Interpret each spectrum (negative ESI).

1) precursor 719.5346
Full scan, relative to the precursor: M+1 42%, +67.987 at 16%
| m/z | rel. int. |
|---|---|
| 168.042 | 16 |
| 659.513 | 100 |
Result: SM 32:1;O2, C37H75N2O6P, [M+HCOO]-; sphingomyelin by its class-specific fragments. Retention 416 s. Energy setting: 25.
Annotated peaks: m/z 168.042 C4H11NO4P-; m/z 659.513 C36H72N2O6P-

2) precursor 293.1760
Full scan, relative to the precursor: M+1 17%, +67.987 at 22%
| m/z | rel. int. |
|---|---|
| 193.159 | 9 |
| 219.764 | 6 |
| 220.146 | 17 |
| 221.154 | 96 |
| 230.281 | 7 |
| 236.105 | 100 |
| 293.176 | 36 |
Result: C17H25O4-; most likely C17H26O4 as [M-H]-. No structure assigned. (p = 0.98). Retention 393 s. Energy setting: 25.
Annotated peaks: m/z 193.159 C13H21O-; m/z 221.154 C14H21O2-; m/z 236.105 C13H16O4-•; m/z 293.176 precursor
Chance of each structure for C17H26O4 [M-H]-: CC(C)(C)C1=CC(O)(CCC(=O)O)C=C(C(C)(C)C)C1=O (36%); CCOC(=O)C1=CC(O)(C(C)(C)C)C(=O)C(C(C)(C)C)=C1 (4%); (3,5-ditert-butyl-4-hydroxyphenyl) 3-hydroxypropanoate, CC(C)(C)c1cc(OC(=O)CCO)cc(C(C)(C)C)c1O (4%); none of these (56%)

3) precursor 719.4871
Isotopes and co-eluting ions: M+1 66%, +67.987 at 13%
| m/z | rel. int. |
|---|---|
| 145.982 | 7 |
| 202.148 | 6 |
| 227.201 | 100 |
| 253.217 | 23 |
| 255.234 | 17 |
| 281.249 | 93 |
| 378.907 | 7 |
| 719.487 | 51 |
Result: C38H72O10P-; most likely C38H73O10P as [M-H]-. No structure assigned. Likely class: Glycerophospholipids. (p = 1.00). Retention 392 s. Energy setting: 25.
Annotated peaks: m/z 227.201 C14H27O2-; m/z 253.217 C16H29O2-; m/z 255.234 C16H31O2-; m/z 281.249 C18H33O2-; m/z 719.487 precursor

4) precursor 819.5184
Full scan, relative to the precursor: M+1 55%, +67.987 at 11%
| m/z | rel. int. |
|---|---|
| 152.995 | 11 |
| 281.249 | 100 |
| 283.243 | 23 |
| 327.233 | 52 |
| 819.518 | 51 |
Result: PG 18:1_22:6, C46H77O10P, [M-H]-; phosphatidylglycerol (or its isomer BMP) by its class-specific fragments. Double-bond positions are not determined. Retention 406 s. Energy setting: 25.
Annotated peaks: m/z 152.995 C3H6O5P-; m/z 281.249 C18H33O2-; m/z 283.243 C21H31-; m/z 327.233 C22H31O2-; m/z 819.518 precursor

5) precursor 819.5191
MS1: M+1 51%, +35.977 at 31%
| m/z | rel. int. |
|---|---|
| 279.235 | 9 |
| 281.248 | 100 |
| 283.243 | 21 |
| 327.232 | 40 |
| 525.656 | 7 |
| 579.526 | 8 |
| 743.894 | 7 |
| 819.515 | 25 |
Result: C46H76O10P-; most likely C46H77O10P as [M-H]-. No structure assigned. Likely class: Glycerophospholipids. (p = 0.98). Retention 386 s. Energy setting: 25.
Annotated peaks: m/z 281.248 C18H33O2-; m/z 283.243 C21H31-; m/z 327.232 C22H31O2-; m/z 819.515 precursor

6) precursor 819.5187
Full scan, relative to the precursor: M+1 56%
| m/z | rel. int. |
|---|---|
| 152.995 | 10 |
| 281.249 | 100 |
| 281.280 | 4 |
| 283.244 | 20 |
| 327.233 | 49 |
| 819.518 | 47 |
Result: Fragments are those of a phosphatidylglycerol (or its isomer BMP). Mass fits PG 18:1_22:6, C46H77O10P, as [M-H]-. Retention 412 s. Energy setting: 25.
Annotated peaks: m/z 152.995 C3H6O5P-; m/z 281.249 C18H33O2-; m/z 283.244 C21H31-; m/z 327.233 C22H31O2-; m/z 819.518 precursor

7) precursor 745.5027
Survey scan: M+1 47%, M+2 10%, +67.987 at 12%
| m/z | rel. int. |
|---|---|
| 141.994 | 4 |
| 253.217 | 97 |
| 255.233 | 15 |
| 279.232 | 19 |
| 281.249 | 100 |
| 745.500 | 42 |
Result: C40H74O10P-; most likely C40H75O10P as [M-H]-. No structure assigned. Likely class: Glycerophospholipids. (p = 0.93). Retention 409 s. Energy setting: 25.
Annotated peaks: m/z 253.217 C16H29O2-; m/z 255.233 C16H31O2-; m/z 279.232 C18H31O2-; m/z 281.249 C18H33O2-; m/z 745.500 precursor

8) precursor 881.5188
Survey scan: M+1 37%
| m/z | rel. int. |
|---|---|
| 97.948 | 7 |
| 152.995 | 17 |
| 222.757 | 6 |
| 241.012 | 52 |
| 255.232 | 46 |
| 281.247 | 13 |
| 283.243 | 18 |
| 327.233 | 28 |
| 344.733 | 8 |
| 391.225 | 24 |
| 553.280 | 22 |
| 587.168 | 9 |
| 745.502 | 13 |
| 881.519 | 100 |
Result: Fragments are those of a phosphatidylinositol. Mass fits PI 16:0_22:6, C47H79O13P, as [M-H]-. Retention 408 s. Energy setting: 25.
Annotated peaks: m/z 152.995 C3H6O5P-; m/z 241.012 C6H10O8P-; m/z 255.232 C16H31O2-; m/z 283.243 C21H31-; m/z 327.233 C22H31O2-; m/z 391.225 C19H36O6P-; m/z 553.280 C25H46O11P-; m/z 745.502 C40H74O10P-; m/z 881.519 precursor

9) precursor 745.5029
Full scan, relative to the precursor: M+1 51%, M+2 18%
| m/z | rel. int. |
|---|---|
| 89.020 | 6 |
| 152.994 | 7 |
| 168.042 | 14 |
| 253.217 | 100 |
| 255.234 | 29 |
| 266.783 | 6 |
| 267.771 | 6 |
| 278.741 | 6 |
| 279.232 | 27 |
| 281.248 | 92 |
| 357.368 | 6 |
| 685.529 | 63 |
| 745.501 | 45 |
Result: Level 3: PG 16:1_18:1 | C40H75O10P | [M-H]-. Chain lengths come from the fragments; sn-positions and double-bond positions are open. Retention 416 s. Energy setting: 25.
Annotated peaks: m/z 253.217 C16H29O2-; m/z 255.234 C16H31O2-; m/z 279.232 C18H31O2-; m/z 281.248 C18H33O2-; m/z 745.501 precursor

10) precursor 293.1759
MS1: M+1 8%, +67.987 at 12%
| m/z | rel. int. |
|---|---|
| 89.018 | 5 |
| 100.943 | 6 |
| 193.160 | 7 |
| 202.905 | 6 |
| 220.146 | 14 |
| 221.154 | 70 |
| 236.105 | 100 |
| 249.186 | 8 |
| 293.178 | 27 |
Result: Ion formula C17H25O4-; adduct and structure open. (p = 1.00). Retention 418 s. Energy setting: 25.
Annotated peaks: m/z 193.160 C13H21O-; m/z 220.146 C14H20O2-•; m/z 221.154 C14H21O2-; m/z 236.105 C13H16O4-•; m/z 249.186 C16H25O2-; m/z 293.178 precursor

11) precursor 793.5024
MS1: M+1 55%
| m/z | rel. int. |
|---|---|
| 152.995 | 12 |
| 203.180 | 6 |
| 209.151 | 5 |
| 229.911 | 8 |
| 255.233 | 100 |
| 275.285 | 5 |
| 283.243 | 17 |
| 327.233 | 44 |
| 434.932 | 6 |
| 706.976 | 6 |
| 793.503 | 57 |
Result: Fragments are those of a phosphatidylglycerol (or its isomer BMP). Mass fits PG 16:0_22:6, C44H75O10P, as [M-H]-. Double-bond positions are not determined. Retention 401 s. Energy setting: 25.
Annotated peaks: m/z 152.995 C3H6O5P-; m/z 203.180 C15H23-; m/z 255.233 C16H31O2-; m/z 283.243 C21H31-; m/z 327.233 C22H31O2-; m/z 793.503 precursor

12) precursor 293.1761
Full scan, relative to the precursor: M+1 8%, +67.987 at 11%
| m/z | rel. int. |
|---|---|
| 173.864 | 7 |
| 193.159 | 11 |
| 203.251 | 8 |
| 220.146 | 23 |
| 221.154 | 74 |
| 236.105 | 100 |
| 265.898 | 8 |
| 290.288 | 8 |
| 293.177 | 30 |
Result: C17H25O4-; most likely C17H26O4 as [M-H]-. No structure assigned. (p = 0.97). Retention 385 s. Energy setting: 25.
Annotated peaks: m/z 193.159 C13H21O-; m/z 220.146 C14H20O2-•; m/z 221.154 C14H21O2-; m/z 236.105 C13H16O4-•; m/z 293.177 precursor
Chance of each structure for C17H26O4 [M-H]-: CC(C)(C)C1=CC(O)(CCC(=O)O)C=C(C(C)(C)C)C1=O (36%); CCOC(=O)C1=CC(O)(C(C)(C)C)C(=O)C(C(C)(C)C)=C1 (4%); (3,5-ditert-butyl-4-hydroxyphenyl) 3-hydroxypropanoate, CC(C)(C)c1cc(OC(=O)CCO)cc(C(C)(C)C)c1O (4%); none of these (56%)

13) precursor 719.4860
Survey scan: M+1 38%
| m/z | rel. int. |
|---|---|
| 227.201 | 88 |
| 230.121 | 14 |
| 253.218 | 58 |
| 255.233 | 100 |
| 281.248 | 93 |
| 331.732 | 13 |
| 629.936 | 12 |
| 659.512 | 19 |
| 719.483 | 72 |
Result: C38H72O10P-; most likely C38H73O10P as [M-H]-. No structure assigned. Likely class: Glycerophospholipids. (p = 0.98). Retention 400 s. Energy setting: 25.
Annotated peaks: m/z 227.201 C14H27O2-; m/z 253.218 C16H29O2-; m/z 255.233 C16H31O2-; m/z 281.248 C18H33O2-; m/z 719.483 precursor

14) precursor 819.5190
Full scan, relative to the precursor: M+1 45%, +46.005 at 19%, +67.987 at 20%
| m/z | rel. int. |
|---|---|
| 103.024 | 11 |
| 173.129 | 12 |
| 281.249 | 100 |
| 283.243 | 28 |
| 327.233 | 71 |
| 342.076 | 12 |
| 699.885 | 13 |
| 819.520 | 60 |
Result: C46H76O10P-; most likely C46H77O10P as [M-H]-. No structure assigned. Likely class: Glycerophospholipids. (p = 0.98). Retention 419 s. Energy setting: 25.
Annotated peaks: m/z 281.249 C18H33O2-; m/z 283.243 C21H31-; m/z 327.233 C22H31O2-; m/z 819.520 precursor

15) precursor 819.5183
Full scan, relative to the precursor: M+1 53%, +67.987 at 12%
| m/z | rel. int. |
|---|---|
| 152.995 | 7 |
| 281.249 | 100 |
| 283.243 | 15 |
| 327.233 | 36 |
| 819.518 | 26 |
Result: Head-group and chain ions give phosphatidylglycerol (or its isomer BMP): PG 18:1_22:6, C46H77O10P, [M-H]-. Chain lengths come from the fragments; sn-positions and double-bond positions are open. Retention 399 s. Energy setting: 25.
Annotated peaks: m/z 152.995 C3H6O5P-; m/z 281.249 C18H33O2-; m/z 283.243 C21H31-; m/z 327.233 C22H31O2-; m/z 819.518 precursor

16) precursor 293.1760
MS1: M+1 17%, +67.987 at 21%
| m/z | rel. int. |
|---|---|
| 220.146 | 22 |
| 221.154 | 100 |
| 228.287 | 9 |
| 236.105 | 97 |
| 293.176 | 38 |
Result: C17H25O4-; most likely C17H26O4 as [M-H]-. No structure assigned. (p = 0.99). Retention 402 s. Energy setting: 25.
Annotated peaks: m/z 220.146 C14H20O2-•; m/z 221.154 C14H21O2-; m/z 236.105 C13H16O4-•; m/z 293.176 precursor
Chance of each structure for C17H26O4 [M-H]-: CC(C)(C)C1=CC(O)(CCC(=O)O)C=C(C(C)(C)C)C1=O (37%); CCOC(=O)C1=CC(O)(C(C)(C)C)C(=O)C(C(C)(C)C)=C1 (4%); (3,5-ditert-butyl-4-hydroxyphenyl) 3-hydroxypropanoate, CC(C)(C)c1cc(OC(=O)CCO)cc(C(C)(C)C)c1O (4%); none of these (55%)

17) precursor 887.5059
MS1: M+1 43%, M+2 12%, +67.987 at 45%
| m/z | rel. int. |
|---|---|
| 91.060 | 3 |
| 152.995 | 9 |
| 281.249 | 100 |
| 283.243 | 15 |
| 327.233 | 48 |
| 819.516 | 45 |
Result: Tentative composition C47H77NaO12P-. Retention 400 s. Energy setting: 25.
Annotated peaks: m/z 281.249 C18H33O2-; m/z 283.243 C21H31-; m/z 327.233 C22H31O2-

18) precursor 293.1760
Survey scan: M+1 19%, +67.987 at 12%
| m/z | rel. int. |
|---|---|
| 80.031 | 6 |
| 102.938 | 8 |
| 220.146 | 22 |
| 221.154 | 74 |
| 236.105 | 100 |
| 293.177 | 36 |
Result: Ion formula C17H25O4-; adduct and structure open. (p = 1.00). Retention 410 s. Energy setting: 25.
Annotated peaks: m/z 220.146 C14H20O2-•; m/z 221.154 C14H21O2-; m/z 236.105 C13H16O4-•; m/z 293.177 precursor

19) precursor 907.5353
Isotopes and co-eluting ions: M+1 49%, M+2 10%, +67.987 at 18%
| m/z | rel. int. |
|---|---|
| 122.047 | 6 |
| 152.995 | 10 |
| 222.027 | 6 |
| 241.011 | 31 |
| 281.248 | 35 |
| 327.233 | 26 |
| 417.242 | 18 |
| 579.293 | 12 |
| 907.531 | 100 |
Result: phosphatidylinositol; PI 18:1_22:6; C49H81O13P; [M-H]-. Retention 411 s. Energy setting: 25.
Annotated peaks: m/z 152.995 C3H6O5P-; m/z 241.011 C6H10O8P-; m/z 281.248 C18H33O2-; m/z 327.233 C22H31O2-; m/z 417.242 C28H33O3-; m/z 579.293 C27H48O11P-; m/z 907.531 precursor

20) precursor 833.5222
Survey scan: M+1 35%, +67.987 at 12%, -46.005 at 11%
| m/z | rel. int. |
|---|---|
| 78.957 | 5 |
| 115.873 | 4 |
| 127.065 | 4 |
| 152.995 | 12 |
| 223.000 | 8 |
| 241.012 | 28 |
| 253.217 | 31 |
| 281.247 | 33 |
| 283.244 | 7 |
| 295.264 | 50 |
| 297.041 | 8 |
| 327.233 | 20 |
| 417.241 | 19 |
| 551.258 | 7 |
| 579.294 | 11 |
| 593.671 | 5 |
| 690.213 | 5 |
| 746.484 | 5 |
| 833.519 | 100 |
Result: Ion formula C43H78O13P-; adduct and structure open. Likely class: Glycerophospholipids. (p = 0.99). Retention 423 s. Energy setting: 25.
Annotated peaks: m/z 152.995 C3H6O5P-; m/z 223.000 C6H8O7P-; m/z 241.012 C6H10O8P-; m/z 253.217 C16H29O2-; m/z 283.244 C21H31-; m/z 295.264 C19H35O2-; m/z 297.041 C16H9O6-; m/z 327.233 C22H31O2-; m/z 417.241 C21H38O6P-; m/z 579.294 C27H48O11P-; m/z 833.519 precursor

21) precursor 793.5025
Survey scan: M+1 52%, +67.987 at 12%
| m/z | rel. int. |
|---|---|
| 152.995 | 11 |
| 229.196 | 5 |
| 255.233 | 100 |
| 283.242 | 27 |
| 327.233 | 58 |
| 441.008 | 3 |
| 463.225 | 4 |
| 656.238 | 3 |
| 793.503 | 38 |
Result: Level 3: PG 16:0_22:6 | C44H75O10P | [M-H]-. Retention 393 s. Energy setting: 25.
Annotated peaks: m/z 152.995 C3H6O5P-; m/z 229.196 C17H25-; m/z 255.233 C16H31O2-; m/z 283.242 C21H31-; m/z 327.233 C22H31O2-; m/z 793.503 precursor

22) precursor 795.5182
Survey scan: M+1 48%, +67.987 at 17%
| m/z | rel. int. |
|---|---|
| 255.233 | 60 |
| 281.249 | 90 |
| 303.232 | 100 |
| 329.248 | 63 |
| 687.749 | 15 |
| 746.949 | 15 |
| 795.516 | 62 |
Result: Tentative composition C44H76O10P-. Retention 416 s. Energy setting: 25.
Annotated peaks: m/z 255.233 C16H31O2-; m/z 281.249 C18H33O2-; m/z 303.232 C20H31O2-; m/z 329.248 C22H33O2-; m/z 795.516 precursor

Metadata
Organism: Homo sapiens
Instrument: Thermo Q Exactive Orbitrap
Extract: methanol-chloroform lipid extraction
Material: renal cancer cells
Strain: RCC4
Medium: DMEM with 10% fetal bovine serum
Genotype: STBD1 knockdown (shSTBD1)
Method: negative ion mode
Data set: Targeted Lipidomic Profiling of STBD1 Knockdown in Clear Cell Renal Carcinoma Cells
